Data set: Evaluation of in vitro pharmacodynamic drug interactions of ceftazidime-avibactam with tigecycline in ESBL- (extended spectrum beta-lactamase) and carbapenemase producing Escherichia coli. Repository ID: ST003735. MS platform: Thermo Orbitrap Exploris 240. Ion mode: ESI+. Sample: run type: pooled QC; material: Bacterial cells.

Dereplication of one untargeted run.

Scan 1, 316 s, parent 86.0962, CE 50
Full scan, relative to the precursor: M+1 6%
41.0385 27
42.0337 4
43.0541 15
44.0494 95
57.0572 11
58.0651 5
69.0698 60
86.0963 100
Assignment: Composition C5H12N+; not identified further. Possibly formed in the source. Confidence 1.00.
Peaks: 41.0385: C3H5+ (C2H7N lost); 42.0337: C2H4N+ (C3H8 lost); 43.0541: C3H7+ (C2H5N lost); 44.0494: C2H6N+ (C3H6 lost); 58.0651: C3H8N+ (C2H4 lost); 69.0698: C5H9+ (NH3 lost); 86.0963: C5H12N+ (precursor)

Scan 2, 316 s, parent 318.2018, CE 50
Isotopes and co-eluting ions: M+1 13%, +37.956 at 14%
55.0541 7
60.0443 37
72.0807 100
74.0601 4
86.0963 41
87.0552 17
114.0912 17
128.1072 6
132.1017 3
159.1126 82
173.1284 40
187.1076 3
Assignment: Likely formula C14H27N3O5 ([M+H]+, ion C14H28N3O5+). Confidence 1.00.
Structure candidates for C14H27N3O5 [M+H]+, most likely first: Ser-Val-Leu, CC(C)CC(NC(=O)C(NC(=O)C(N)CO)C(C)C)C(=O)O 0.12; Ser-Leu-Val, CC(C)CC(NC(=O)C(N)CO)C(=O)NC(C(=O)O)C(C)C 0.06; Ser-Val-Ile, CCC(C)C(NC(=O)C(NC(=O)C(N)CO)C(C)C)C(=O)O 0.04; other 0.78
Peaks: 55.0541: C4H7+; 60.0443: C2H6NO+; 72.0807: C4H10N+; 74.0601: C3H8NO+; 86.0963: C5H12N+; 87.0552: C3H7N2O+; 114.0912: C6H12NO+; 128.1072: C7H14NO+ (C7H14N2O4 lost); 159.1126: C7H15N2O2+ (C7H13NO3 lost); 173.1284: C8H17N2O2+ (C6H11NO3 lost)

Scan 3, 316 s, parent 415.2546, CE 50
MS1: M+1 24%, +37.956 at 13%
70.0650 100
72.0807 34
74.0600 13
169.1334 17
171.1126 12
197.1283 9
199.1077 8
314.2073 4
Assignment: Likely formula C19H34N4O6 ([M+H]+, ion C19H35N4O6+). Confidence 1.00.
Structure candidates for C19H34N4O6 [M+H]+, most likely first: CC(C)C(NC(=O)C(NC(=O)C1CCCN1C(=O)C(N)C(C)O)C(C)C)C(=O)O (in silico) 0.21; other 0.79
Peaks: 70.0650: C4H8N+; 72.0807: C4H10N+; 74.0600: C3H8NO+; 169.1334: C9H17N2O+; 171.1126: C8H15N2O2+; 197.1283: C10H17N2O2+; 199.1077: C9H15N2O3+; 314.2073: C15H28N3O4+ (C4H7NO2 lost)

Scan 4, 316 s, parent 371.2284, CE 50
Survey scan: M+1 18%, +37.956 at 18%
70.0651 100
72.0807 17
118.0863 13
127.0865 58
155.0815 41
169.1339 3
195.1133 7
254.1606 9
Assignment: Likely formula C17H30N4O5 ([M+H]+, ion C17H31N4O5+). Class: Polypeptides. Confidence 0.99.
Structure candidates for C17H30N4O5 [M+H]+, most likely first: CC(C)C(NC(=O)C(NC(=O)C1CCCN1C(=O)CN)C(C)C)C(=O)O (in silico) 0.22; other 0.78
Peaks: 70.0651: C4H8N+; 72.0807: C4H10N+; 118.0863: C5H12NO2+; 127.0865: C6H11N2O+; 155.0815: C7H11N2O2+; 195.1133: C10H15N2O2+ (C7H16N2O3 lost)

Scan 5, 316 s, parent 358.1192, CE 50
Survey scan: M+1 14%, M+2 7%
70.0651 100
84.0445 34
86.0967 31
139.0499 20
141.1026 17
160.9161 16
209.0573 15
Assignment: Likely formula C13H25N3O4S ([M+K]+, ion C13H25KN3O4S+). Class: Carboxylic acids and derivatives. This ion alone may not settle the call. Confidence 0.93.
Peaks: 70.0651: C4H8N+; 84.0445: C4H6NO+; 86.0967: C5H12N+; 139.0499: C6H7N2O2+; 141.1026: C7H13N2O+; 209.0573: C9H14KO3+ (C4H11N3OS lost)

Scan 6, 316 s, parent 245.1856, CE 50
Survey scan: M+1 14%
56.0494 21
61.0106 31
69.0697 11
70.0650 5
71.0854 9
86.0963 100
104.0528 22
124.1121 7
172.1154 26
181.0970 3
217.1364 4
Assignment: Likely formula C12H24N2O3 ([M+H]+, ion C12H25N2O3+). Confidence 0.99.
Peaks: 56.0494: C3H6N+ (C9H19NO3 lost); 69.0697: C5H9+ (C7H16N2O3 lost); 70.0650: C4H8N+ (C8H17NO3 lost); 71.0854: C5H11+ (C7H14N2O3 lost); 86.0963: C5H12N+ (C7H13NO3 lost); 124.1121: C8H14N+ (C4H11NO3 lost)

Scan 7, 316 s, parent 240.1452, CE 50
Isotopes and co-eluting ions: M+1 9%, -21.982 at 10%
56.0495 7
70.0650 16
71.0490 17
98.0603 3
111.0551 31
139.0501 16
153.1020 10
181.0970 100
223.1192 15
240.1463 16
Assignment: Likely formula C10H17N5O2 ([M+H]+, ion C10H18N5O2+). Confidence 0.85.
Peaks: 56.0495: C3H6N+ (C7H12N4O2 lost); 70.0650: C4H8N+ (C6H10N4O2 lost); 71.0490: C4H7O+ (C6H11N5O lost); 111.0551: C5H7N2O+ (C5H11N3O lost); 139.0501: C6H7N2O2+ (C4H11N3 lost); 153.1020: C8H13N2O+ (C2H5N3O lost); 181.0970: C9H13N2O2+ (CH5N3 lost); 223.1192: C10H15N4O2+ (NH3 lost); 240.1463: C10H18N5O2+ (precursor)

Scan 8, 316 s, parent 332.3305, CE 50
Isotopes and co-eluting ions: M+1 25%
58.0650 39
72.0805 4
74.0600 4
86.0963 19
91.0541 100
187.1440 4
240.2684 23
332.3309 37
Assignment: Composition C23H42N+; not identified further. Confidence 1.00.
Peaks: 58.0650: C3H8N+; 72.0805: C4H10N+; 86.0963: C5H12N+; 91.0541: C7H7+; 240.2684: C16H34N+ (C7H8 lost); 332.3309: C23H42N+ (precursor)
